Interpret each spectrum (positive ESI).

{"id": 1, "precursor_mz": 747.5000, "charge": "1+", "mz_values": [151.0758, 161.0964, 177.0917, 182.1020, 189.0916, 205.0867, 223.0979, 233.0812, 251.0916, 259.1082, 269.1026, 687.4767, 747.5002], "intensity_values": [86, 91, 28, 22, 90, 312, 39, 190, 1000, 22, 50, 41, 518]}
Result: Unknown. tR 399 s.

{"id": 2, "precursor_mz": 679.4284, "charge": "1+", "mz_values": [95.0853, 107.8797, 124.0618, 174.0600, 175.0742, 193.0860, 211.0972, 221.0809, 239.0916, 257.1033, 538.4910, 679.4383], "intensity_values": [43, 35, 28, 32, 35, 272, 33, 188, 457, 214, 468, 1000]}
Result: No annotation. tR 359 s.

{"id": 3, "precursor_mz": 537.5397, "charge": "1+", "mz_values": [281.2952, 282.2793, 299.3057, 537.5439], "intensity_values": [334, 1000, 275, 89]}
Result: No annotation. tR 422 s.

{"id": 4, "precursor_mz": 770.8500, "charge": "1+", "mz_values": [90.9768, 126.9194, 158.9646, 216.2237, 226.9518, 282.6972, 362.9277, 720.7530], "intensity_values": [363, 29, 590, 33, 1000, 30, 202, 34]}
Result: Not annotated. tR 412 s.

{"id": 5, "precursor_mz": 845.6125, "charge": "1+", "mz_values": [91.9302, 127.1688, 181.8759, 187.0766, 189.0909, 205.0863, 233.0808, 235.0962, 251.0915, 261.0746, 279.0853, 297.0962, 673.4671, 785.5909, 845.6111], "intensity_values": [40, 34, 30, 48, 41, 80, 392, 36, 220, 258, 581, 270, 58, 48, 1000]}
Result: Unknown. tR 445 s.

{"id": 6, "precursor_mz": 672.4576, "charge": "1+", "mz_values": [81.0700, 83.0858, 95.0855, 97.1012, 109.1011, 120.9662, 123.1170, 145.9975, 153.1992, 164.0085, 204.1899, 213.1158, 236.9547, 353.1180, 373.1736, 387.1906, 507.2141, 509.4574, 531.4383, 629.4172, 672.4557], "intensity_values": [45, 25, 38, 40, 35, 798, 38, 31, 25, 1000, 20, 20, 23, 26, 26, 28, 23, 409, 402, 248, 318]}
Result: Lipid PE 29:0 (C34H68NO8P, [M+Na]+); chains and positions are not fixed. (p = 0.99). tR 381 s.
Fragment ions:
  81.0700 C6H9+
  97.1012 C7H13+
  164.0085 C2H8NNaO4P+
  509.4574 C32H61O4+
  531.4383 C32H60NaO4+
  629.4172 C32H63NaO8P+
  672.4557 C34H68NNaO8P+ (precursor)

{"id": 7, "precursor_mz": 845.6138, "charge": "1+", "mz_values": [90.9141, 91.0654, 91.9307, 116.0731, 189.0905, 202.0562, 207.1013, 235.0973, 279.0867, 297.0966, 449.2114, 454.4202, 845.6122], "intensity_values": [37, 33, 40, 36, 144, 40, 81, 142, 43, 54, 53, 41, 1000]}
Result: Not annotated. tR 422 s.

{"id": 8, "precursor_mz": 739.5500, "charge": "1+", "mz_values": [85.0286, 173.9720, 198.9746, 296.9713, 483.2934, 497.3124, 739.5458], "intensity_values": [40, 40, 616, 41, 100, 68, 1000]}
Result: Not annotated. tR 442 s.

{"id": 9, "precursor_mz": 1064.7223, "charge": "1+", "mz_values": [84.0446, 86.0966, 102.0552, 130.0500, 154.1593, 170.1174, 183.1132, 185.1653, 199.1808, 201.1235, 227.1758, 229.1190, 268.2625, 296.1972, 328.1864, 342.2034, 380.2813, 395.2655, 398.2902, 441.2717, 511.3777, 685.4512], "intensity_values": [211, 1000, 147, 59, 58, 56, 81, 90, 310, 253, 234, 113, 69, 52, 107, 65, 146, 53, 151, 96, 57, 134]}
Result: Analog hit: Surfactin B | CC(C)CCCCCCCCC1CC(=O)NC(CCC(=O)O)C(=O)NC(CC(C)C)C(=O)NC(CC(C)C)C(=O)NC(C(C)C)C(=O)NC(CC(=O)O)C(=O)NC(CC(C)C)C(=O)NC(CC(C)C)C(=O)O1 | [M+H]+ | delta +42.0470 | +C3H6. 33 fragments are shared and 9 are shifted. Ion C55H98N7O13+, neutral C55H97N7O13. Suggests C3H6 more (longer chain). tR 354 s.
Fragment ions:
  84.0446 C4H6NO+
  86.0966 C5H12N+
  102.0552 C4H8NO2+
  130.0500 C5H8NO3+
  154.1593 C10H20N+
  170.1174 C9H16NO2+
  183.1132 C9H15N2O2+
  185.1653 C10H21N2O+
  199.1808 C11H23N2O+
  201.1235 C9H17N2O3+
  227.1758 C12H23N2O2+
  296.1972 C15H26N3O3+
  328.1864 C15H26N3O5+
  398.2902 C22H40NO5+

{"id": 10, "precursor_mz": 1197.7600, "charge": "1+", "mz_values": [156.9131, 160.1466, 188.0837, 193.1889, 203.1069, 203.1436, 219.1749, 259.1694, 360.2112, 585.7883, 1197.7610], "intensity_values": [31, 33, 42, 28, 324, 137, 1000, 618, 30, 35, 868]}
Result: Not annotated. tR 405 s.

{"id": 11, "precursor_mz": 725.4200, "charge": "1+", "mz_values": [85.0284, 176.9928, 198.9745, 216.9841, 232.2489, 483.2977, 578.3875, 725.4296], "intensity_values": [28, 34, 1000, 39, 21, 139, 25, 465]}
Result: Unknown. tR 413 s.

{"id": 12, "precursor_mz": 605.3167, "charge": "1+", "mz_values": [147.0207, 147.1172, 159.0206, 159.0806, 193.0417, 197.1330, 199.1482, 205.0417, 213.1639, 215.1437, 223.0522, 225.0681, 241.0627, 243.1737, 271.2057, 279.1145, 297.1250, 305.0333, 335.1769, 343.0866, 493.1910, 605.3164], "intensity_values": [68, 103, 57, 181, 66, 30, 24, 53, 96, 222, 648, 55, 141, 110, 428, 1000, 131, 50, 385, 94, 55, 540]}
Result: [M+H]+, C33H50O6P2, CC(C)(C)c1ccc(OP2OCC3(CO2)COP(Oc2ccc(C(C)(C)C)cc2C(C)(C)C)OC3)c(C(C)(C)C)c1, Bis (2,4-di-tert-butylphenyl) pentaerythritol diphosphite [level 2]. tR 387 s.
Fragment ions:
  159.0806 C11H11O+
  213.1639 C16H21+
  215.1437 C15H19O+
  223.0522 C11H12O3P+
  243.1737 C17H23O+
  271.2057 C19H27O+
  279.1145 C15H20O3P+
  335.1769 C19H28O3P+
  605.3164 C33H51O6P2+ (precursor)

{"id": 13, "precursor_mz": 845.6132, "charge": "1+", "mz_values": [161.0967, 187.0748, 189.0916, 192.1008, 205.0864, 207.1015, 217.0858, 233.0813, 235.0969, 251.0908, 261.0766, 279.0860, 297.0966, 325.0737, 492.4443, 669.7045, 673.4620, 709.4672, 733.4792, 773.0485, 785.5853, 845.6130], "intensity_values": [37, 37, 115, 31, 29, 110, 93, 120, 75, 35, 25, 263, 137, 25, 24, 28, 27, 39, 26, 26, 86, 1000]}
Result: No annotation. tR 429 s.

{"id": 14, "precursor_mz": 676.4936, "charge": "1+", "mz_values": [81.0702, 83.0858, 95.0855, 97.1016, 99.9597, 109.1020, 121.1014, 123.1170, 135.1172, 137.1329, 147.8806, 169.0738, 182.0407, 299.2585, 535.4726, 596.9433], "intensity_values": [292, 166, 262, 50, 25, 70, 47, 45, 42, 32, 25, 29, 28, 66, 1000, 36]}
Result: [M+H]+ of PE 31:1, C36H70NO8P (rule-based lipid annotation). tR 364 s.
Fragment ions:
  81.0702 C6H9+
  83.0858 C6H11+
  95.0855 C7H11+
  97.1016 C7H13+
  109.1020 C8H13+
  121.1014 C9H13+
  123.1170 C9H15+
  135.1172 C10H15+
  299.2585 C18H35O3+
  535.4726 C34H63O4+

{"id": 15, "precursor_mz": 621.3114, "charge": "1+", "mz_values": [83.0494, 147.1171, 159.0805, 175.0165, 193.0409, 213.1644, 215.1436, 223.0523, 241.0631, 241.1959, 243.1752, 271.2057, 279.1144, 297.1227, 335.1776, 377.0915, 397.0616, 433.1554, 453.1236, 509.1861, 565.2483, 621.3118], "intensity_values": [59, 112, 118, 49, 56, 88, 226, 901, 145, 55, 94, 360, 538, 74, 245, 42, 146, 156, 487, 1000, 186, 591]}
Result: C33H51O7P2+; most likely C33H50O7P2 as [M+H]+. No structure assigned. Likely class: Benzene and substituted derivatives. (p = 0.96). tR 353 s.
Fragment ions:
  83.0494 C5H7O+
  147.1171 C11H15+
  159.0805 C11H11O+
  175.0165 C6H8O4P+
  213.1644 C16H21+
  215.1436 C15H19O+
  223.0523 C11H12O3P+
  241.0631 C11H14O4P+
  241.1959 C18H25+
  243.1752 C17H23O+
  271.2057 C19H27O+
  279.1144 C15H20O3P+
  335.1776 C19H28O3P+
  377.0915 C15H23O7P2+
  397.0616 C17H19O7P2+
  433.1554 C19H31O7P2+
  453.1236 C21H27O7P2+
  509.1861 C25H35O7P2+
  565.2483 C29H43O7P2+
  621.3118 C33H51O7P2+ (precursor)
Structure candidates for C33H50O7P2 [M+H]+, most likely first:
  CC(C)(C)c1ccc(OP2OCC3(CO2)COP(=O)(Oc2ccc(C(C)(C)C)cc2C(C)(C)C)OC3)c(C(C)(C)C)c1 (0.30)
  CC(C)(C)c1ccc(OP2(=O)OCC3(CO2)COP(=O)(c2ccc(C(C)(C)C)cc2C(C)(C)C)OC3)c(C(C)(C)C)c1 (in silico) (0.04)
  something else (0.66)

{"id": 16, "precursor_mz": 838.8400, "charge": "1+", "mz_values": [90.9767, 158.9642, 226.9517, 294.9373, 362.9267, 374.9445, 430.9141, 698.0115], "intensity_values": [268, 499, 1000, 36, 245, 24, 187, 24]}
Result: Unknown. tR 435 s.

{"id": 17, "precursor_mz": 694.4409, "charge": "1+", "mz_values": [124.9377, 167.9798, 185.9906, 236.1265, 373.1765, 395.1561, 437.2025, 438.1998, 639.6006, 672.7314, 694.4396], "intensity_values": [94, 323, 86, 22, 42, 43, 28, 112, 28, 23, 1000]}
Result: Not annotated. tR 446 s.

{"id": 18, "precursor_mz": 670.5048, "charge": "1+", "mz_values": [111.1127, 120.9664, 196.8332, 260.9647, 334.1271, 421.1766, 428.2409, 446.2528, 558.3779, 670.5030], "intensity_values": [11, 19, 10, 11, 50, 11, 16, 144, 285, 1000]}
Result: No annotation. tR 409 s.

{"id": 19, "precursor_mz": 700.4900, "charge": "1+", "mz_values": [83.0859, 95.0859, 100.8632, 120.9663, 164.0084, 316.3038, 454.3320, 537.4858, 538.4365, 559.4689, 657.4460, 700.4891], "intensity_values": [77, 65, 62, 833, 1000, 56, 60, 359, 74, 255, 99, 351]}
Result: C36H72NNaO8P+; most likely C36H72NO8P as [M+Na]+. No structure assigned. Likely class: Glycerophospholipids. (p = 0.98). tR 395 s.
Fragment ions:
  83.0859 C6H11+
  95.0859 C7H11+
  164.0084 C2H8NNaO4P+
  537.4858 C32H66NaO4+
  538.4365 C30H62NNaO3P+
  559.4689 C34H64NaO4+
  657.4460 C34H67NaO8P+
  700.4891 C36H72NNaO8P+ (precursor)

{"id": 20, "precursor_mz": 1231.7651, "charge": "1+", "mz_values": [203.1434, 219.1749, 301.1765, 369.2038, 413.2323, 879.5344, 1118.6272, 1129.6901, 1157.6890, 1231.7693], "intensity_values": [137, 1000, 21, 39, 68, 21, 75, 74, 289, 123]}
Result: No confident match or formula. tR 379 s.

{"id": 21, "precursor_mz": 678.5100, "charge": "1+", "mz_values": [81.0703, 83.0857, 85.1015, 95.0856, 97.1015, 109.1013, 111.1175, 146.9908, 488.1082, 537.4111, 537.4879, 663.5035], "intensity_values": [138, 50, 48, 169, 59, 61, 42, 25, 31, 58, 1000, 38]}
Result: phosphatidylethanolamine; PE 31:0; C36H72NO8P; [M+H]+. tR 414 s.
Fragment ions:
  81.0703 C6H9+
  83.0857 C6H11+
  85.1015 C6H13+
  95.0856 C7H11+
  97.1015 C7H13+
  109.1013 C8H13+
  111.1175 C8H15+
  537.4879 C34H65O4+

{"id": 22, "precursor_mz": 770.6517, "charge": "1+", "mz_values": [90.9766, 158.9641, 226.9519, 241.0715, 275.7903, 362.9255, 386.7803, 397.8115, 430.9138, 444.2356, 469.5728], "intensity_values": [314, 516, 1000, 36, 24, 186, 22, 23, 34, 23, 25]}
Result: Not annotated. tR 430 s.

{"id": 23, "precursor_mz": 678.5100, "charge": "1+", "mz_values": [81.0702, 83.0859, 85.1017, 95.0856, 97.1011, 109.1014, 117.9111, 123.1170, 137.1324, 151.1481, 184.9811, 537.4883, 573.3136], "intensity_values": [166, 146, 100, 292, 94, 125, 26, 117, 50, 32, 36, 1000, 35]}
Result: PE 31:0, C36H72NO8P, [M+H]+; phosphatidylethanolamine by its class-specific fragments. Sum composition; the individual chains are not resolved. tR 364 s.
Fragment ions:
  81.0702 C6H9+
  83.0859 C6H11+
  85.1017 C6H13+
  95.0856 C7H11+
  97.1011 C7H13+
  109.1014 C8H13+
  123.1170 C9H15+
  137.1324 C10H17+
  537.4883 C34H65O4+

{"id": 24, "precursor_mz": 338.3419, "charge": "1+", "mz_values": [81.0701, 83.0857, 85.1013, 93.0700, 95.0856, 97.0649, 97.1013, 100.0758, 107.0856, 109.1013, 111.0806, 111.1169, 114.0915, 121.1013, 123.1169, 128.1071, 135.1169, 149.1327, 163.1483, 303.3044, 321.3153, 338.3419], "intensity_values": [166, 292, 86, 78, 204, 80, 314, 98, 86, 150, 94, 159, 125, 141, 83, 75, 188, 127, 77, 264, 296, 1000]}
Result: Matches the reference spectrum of FA 22:1 amide: C22H43NO, ion [M+H]+. Compound class: fatty acid amide. tR 369 s.
Fragment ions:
  81.0701 C6H9+
  83.0857 C6H11+
  85.1013 C6H13+
  93.0700 C7H9+
  95.0856 C7H11+
  97.0649 C6H9O+
  97.1013 C7H13+
  100.0758 C5H10NO+
  107.0856 C8H11+
  109.1013 C8H13+
  111.0806 C7H11O+
  111.1169 C8H15+
  114.0915 C6H12NO+
  121.1013 C9H13+
  123.1169 C9H15+
  128.1071 C7H14NO+
  135.1169 C10H15+
  149.1327 C11H17+
  163.1483 C12H19+
  303.3044 C22H39+
  321.3153 C22H41O+
  338.3419 C22H44NO+ (precursor)

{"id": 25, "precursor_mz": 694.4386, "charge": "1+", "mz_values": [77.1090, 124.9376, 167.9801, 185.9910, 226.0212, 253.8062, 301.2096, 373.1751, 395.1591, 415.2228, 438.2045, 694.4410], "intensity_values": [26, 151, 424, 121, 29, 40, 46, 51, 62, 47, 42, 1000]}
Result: Unassigned. tR 444 s.

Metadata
Organism or sample type: Bacillus subtilis
Mass spectrometer: Q Exactive
This injection: medium: LB
Title: Bacilus subtilis fungus interaction II
Tags: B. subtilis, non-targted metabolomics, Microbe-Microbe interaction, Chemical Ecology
